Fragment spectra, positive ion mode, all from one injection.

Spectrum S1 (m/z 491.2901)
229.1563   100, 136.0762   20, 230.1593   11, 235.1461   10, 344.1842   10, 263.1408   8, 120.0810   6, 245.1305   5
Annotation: Fragment formulas: 245.1305 C19H17+, 235.1461 C18H19+, 136.0762 C8H10NO+, 120.0810 C8H10N+. Likely formula C25H38N4O6 ([M+H]+, ion C25H39N4O6+). Eluted at 149 s.
Possible structures for C25H38N4O6 [M+H]+ (probability): tyrosyl-l-valyl-l-prolyl-l-leucine, CC(C)CC(NC(=O)C1CCCN1C(=O)C(NC(=O)C(N)Cc1ccc(O)cc1)C(C)C)C(=O)O: 0.46; CCC(C)C(NC(=O)C1CCCN1C(=O)C(NC(=O)C(N)Cc1ccc(O)cc1)C(C)C)C(=O)O (in silico): 0.09; other: 0.45

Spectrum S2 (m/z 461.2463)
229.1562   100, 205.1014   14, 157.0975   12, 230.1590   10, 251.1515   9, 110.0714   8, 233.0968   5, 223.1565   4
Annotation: Fragment formulas: 157.0975 C7H13N2O2+, 110.0714 C5H8N3+. Composition C20H37N4O6S+; not identified further. Eluted at 145 s.

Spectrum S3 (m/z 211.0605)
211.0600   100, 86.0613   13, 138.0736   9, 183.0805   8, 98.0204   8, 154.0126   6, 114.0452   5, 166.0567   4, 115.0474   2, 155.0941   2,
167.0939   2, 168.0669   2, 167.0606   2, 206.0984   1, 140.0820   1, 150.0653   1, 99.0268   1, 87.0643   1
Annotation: Unknown. Eluted at 263 s.

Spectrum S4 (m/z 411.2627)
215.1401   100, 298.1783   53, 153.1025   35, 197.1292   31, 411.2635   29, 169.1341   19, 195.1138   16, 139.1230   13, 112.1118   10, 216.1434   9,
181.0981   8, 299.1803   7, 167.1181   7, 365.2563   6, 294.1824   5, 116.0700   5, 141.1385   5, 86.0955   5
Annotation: Likely formula C20H34N4O5 ([M+H]+, ion C20H35N4O5+). Eluted at 143 s.

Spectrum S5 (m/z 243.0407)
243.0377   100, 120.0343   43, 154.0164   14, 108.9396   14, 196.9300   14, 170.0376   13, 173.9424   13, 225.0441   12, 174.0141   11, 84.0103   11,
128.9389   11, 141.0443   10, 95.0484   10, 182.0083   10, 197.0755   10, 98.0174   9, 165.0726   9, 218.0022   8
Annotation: Unassigned. Eluted at 266 s.

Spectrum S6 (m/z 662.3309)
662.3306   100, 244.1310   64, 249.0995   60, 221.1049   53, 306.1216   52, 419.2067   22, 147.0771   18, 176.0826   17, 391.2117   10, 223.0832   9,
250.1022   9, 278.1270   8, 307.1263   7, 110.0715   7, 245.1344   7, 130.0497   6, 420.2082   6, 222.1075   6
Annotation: Likely formula C29H43N9O9 ([M+H]+, ion C29H44N9O9+). Eluted at 131 s.
Possible structures for C29H43N9O9 [M+H]+ (probability): CCC(C)C(NC(=O)CNC(=O)C(Cc1cnc[nH]1)NC(=O)C1CCC(=O)N1)C(=O)N1CCCC1C(=O)NC(CCC(N)=O)C(=O)O (in silico): 0.08; CC(C)CC(NC(=O)CNC(=O)C(Cc1cnc[nH]1)NC(=O)C1CCC(=O)N1)C(=O)N1CCCC1C(=O)NC(CCC(N)=O)C(=O)O (in silico): 0.03; other: 0.89

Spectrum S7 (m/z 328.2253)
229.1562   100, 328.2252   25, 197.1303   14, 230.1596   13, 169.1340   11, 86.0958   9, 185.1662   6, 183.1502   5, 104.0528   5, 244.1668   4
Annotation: Fragments: 197.1303 C15H17+, 169.1340 C9H17N2O+. Likely formula C16H29N3O4 ([M+H]+, ion C16H30N3O4+). Eluted at 130 s.
Possible structures for C16H29N3O4 [M+H]+ (probability): Diprotin B, CC(C)CC(NC(=O)C1CCCN1C(=O)C(N)C(C)C)C(=O)O: 0.50; CCC(C)C(NC(=O)C1CCCN1C(=O)C(N)C(C)C)C(=O)O: 0.31; other: 0.19

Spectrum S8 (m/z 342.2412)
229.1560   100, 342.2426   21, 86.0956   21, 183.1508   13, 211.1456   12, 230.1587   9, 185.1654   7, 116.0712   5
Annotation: C17H31N3O4, [M+H]+: diprotin A or an isomer (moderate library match). CCC(C)C(N)C(=O)N1CCCC1C(=O)NC(C(=O)O)C(C)CC. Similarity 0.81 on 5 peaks. Eluted at 145 s.

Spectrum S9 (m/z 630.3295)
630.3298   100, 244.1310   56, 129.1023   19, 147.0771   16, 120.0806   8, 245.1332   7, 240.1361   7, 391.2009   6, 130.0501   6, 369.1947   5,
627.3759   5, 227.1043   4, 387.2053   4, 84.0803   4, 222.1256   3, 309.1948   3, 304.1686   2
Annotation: Likely formula C30H43N7O8 ([M+H]+, ion C30H44N7O8+). Eluted at 138 s.
Possible structures for C30H43N7O8 [M+H]+ (probability): NCCCCC(NC(=O)C1CCC(=O)N1)C(=O)NC(Cc1ccccc1)C(=O)N1CCCC1C(=O)NC(CCC(N)=O)C(=O)O (in silico): 0.23; other: 0.77

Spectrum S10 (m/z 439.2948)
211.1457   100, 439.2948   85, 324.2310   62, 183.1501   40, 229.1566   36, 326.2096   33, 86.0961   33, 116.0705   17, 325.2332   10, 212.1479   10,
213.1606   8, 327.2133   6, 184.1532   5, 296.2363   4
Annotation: Peaks explained: 213.1606 C11H21N2O2+, 183.1501 C10H19N2O+, 116.0705 C5H10NO2+, 86.0961 C5H12N+. Likely formula C22H38N4O5 ([M+H]+, ion C22H39N4O5+). Eluted at 154 s.
Possible structures for C22H38N4O5 [M+H]+ (probability): CC(C)CC(N)C(=O)N1CCCC1C(=O)NC(CC(C)C)C(=O)N1CCCC1C(=O)O (in silico): 0.07; CCC(C)C(N)C(=O)N1CCCC1C(=O)NC(CC(C)C)C(=O)N1CCCC1C(=O)O (in silico): 0.04; CCC(C)C(NC(=O)C1CCCN1C(=O)C(N)CC(C)C)C(=O)N1CCCC1C(=O)O (in silico): 0.03; other: 0.86

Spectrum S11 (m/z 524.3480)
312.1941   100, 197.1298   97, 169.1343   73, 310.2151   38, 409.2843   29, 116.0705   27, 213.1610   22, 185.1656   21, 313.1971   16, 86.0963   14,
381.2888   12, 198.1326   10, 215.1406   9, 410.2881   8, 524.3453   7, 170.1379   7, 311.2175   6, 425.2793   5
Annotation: Likely formula C26H45N5O6 ([M+H]+, ion C26H46N5O6+). Class: Polypeptides. Eluted at 152 s.
Possible structures for C26H45N5O6 [M+H]+ (probability): CC(C)CC(NC(=O)C(N)C(C)C)C(=O)N1CCCC1C(=O)NC(C(=O)N1CCCC1C(=O)O)C(C)C: 0.45; CCC(C)C(NC(=O)C(N)C(C)C)C(=O)N1CCCC1C(=O)NC(C(=O)N1CCCC1C(=O)O)C(C)C (in silico): 0.05; other: 0.50

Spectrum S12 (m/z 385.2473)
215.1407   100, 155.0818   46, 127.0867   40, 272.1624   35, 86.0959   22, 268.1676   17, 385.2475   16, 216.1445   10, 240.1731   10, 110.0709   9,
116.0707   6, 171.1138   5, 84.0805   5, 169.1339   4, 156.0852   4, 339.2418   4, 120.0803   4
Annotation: Likely formula C18H32N4O5 ([M+H]+, ion C18H33N4O5+). Class: Polypeptides. Eluted at 135 s.

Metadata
Species: Escherichia coli
Instrument: maXis 4G
Material: culture supernatant
Medium: tryptic soy broth
Extract: solid-phase extraction, methanol eluate
Title: AMG Bloom Attack
Keywords: bacteria, cultures, bloom
